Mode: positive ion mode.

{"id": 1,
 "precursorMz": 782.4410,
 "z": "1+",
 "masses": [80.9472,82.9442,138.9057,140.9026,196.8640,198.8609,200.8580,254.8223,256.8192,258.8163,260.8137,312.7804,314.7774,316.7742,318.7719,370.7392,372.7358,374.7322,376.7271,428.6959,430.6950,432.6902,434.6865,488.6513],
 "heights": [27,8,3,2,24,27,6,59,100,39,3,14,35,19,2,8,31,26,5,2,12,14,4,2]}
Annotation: No annotation. Retention time: 36 s.

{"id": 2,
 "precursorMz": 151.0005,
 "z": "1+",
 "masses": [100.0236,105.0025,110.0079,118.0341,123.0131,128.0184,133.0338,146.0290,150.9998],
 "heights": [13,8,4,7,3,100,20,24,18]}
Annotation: No confident match or formula. Retention time: 45 s.

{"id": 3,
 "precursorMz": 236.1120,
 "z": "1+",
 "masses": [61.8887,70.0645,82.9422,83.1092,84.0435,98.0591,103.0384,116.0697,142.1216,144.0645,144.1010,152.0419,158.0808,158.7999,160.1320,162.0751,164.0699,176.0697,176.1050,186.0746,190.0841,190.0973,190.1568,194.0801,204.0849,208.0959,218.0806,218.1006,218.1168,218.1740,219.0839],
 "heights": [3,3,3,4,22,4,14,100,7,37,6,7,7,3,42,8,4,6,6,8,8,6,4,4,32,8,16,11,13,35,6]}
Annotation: Ion C9H18NO6+, likely [M+H]+ of C9H17NO6; structure open. (p = 0.92). Retention time: 51 s.
Annotated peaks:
- 84.0435 = C4H6NO+
- 98.0591 = C5H8NO+
- 103.0384 = C4H7O3+
- 116.0697 = C5H10NO2+
- 144.0645 = C6H10NO3+
- 144.1010 = C7H14NO2+
- 158.0808 = C7H12NO3+
- 162.0751 = C6H12NO4+
- 186.0746 = C8H12NO4+
- 204.0849 = C8H14NO5+
- 218.1006 = C9H16NO5+

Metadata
Source given for the study: environmental samples
Acquired on: LTQ Orbitrap Elite
Sample: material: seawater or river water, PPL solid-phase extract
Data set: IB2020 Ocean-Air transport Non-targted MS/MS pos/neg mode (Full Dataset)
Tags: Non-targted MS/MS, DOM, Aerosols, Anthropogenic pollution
